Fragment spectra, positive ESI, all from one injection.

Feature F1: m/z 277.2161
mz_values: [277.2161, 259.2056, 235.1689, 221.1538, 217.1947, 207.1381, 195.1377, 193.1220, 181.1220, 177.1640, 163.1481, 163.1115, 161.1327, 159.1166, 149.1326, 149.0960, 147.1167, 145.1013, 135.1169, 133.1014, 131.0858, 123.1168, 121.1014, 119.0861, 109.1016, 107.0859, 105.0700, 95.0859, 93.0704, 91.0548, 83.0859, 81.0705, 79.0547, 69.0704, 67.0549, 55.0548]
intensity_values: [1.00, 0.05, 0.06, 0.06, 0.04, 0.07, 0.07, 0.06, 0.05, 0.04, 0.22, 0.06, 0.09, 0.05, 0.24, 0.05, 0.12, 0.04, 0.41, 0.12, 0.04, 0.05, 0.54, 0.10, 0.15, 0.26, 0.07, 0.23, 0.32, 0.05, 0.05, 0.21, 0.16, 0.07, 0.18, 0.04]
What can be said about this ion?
The ion is C18H29O2+. Confidence 1.00. tR 7.1 min.
Annotated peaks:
277.2161 = C18H29O2+ (precursor)
259.2056 = C18H27O+ loss of H2O
235.1689 = C15H23O2+ loss of C3H6
221.1538 = C14H21O2+ loss of C4H8
217.1947 = C16H25+ loss of C2H4O2
207.1381 = C13H19O2+ loss of C5H10
195.1377 = C12H19O2+ loss of C6H10
193.1220 = C12H17O2+ loss of C6H12
181.1220 = C11H17O2+ loss of C7H12
177.1640 = C13H21+
163.1481 = C12H19+
163.1115 = C11H15O+
161.1327 = C12H17+
159.1166 = C12H15+
149.1326 = C11H17+
149.0960 = C10H13O+
147.1167 = C11H15+
145.1013 = C11H13+
135.1169 = C10H15+
133.1014 = C10H13+
131.0858 = C10H11+
123.1168 = C9H15+
121.1014 = C9H13+
119.0861 = C9H11+
109.1016 = C8H13+
107.0859 = C8H11+
105.0700 = C8H9+
95.0859 = C7H11+
93.0704 = C7H9+
91.0548 = C7H7+
83.0859 = C6H11+
81.0705 = C6H9+
79.0547 = C6H7+
69.0704 = C5H9+
67.0549 = C5H7+
55.0548 = C4H7+

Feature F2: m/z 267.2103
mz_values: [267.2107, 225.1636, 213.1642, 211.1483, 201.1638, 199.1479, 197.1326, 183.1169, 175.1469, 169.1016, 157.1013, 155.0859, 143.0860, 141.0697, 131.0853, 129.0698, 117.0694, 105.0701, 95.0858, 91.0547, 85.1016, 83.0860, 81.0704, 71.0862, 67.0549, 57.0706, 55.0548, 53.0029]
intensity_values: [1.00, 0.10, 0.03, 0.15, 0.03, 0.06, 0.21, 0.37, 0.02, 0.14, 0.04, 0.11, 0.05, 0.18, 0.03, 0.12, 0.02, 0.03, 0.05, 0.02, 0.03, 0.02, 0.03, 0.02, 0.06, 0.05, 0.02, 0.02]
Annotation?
The ion is C20H27+. Confidence 0.97. tR 6.6 min.
Possible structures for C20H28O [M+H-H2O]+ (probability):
22% Dehydroabietal, CC(C)c1ccc2c(c1)CCC1C(C)(C=O)CCCC21C
78% something else
Annotated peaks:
267.2107 = C20H27+ (precursor)
225.1636 = C17H21+ loss of C3H6
213.1642 = C16H21+ loss of C4H6
211.1483 = C16H19+ loss of C4H8
201.1638 = C15H21+ loss of C5H6
199.1479 = C15H19+ loss of C5H8
197.1326 = C15H17+ loss of C5H10
183.1169 = C14H15+ loss of C6H12
169.1016 = C13H13+ loss of C7H14
157.1013 = C12H13+
155.0859 = C12H11+
143.0860 = C11H11+
141.0697 = C11H9+
131.0853 = C10H11+
129.0698 = C10H9+
117.0694 = C9H9+
105.0701 = C8H9+
95.0858 = C7H11+
91.0547 = C7H7+
85.1016 = C6H13+
83.0860 = C6H11+
81.0704 = C6H9+
71.0862 = C5H11+
67.0549 = C5H7+
57.0706 = C4H9+
55.0548 = C4H7+

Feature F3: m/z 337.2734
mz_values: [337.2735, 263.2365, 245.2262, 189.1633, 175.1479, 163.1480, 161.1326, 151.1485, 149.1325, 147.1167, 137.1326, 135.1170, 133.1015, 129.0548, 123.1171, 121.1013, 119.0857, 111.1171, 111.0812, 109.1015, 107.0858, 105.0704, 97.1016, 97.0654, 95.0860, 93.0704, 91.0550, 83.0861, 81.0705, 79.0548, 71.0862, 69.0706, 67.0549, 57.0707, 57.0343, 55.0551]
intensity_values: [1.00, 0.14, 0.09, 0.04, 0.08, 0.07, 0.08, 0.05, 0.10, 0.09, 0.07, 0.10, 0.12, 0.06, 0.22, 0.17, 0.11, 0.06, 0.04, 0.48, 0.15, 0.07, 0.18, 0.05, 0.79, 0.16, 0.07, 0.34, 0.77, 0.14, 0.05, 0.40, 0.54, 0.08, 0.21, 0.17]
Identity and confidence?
[M+H-H2O]+ of MG 18:2, C21H38O4. Confidence 0.91. tR 7.3 min.
Annotated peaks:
337.2735 = C21H37O3+ (precursor)
263.2365 = C18H31O+ loss of C3H6O2
245.2262 = C18H29+ loss of C3H8O3
189.1633 = C14H21+
175.1479 = C13H19+
163.1480 = C12H19+
161.1326 = C12H17+
151.1485 = C11H19+
149.1325 = C11H17+
147.1167 = C11H15+
137.1326 = C10H17+
135.1170 = C10H15+
133.1015 = C10H13+
129.0548 = C6H9O3+
123.1171 = C9H15+
121.1013 = C9H13+
119.0857 = C9H11+
111.1171 = C8H15+
111.0812 = C7H11O+
109.1015 = C8H13+
107.0858 = C8H11+
105.0704 = C8H9+
97.1016 = C7H13+
97.0654 = C6H9O+
95.0860 = C7H11+
93.0704 = C7H9+
91.0550 = C7H7+
83.0861 = C6H11+
81.0705 = C6H9+
79.0548 = C6H7+
71.0862 = C5H11+
69.0706 = C5H9+
67.0549 = C5H7+
57.0707 = C4H9+
57.0343 = C3H5O+
55.0551 = C4H7+

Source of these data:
Species: Mus musculus
Acquired on: Q Exactive
Preparation in this study: Serum extracted with 80% methanol, injected in 50% methanol with 1 uM sulfadimethoxine; C18 reversed-phase UHPLC on Thermo Q Exactive, positive mode MS/MS.
This injection: material: blood serum; extract: 80% methanol; method: C18 RP UHPLC, Q Exactive, positive mode; treatment: LCMV infection (lymphocytic choriomeningitis virus)
Data set: Lab Serum Samples 11122019
Accession: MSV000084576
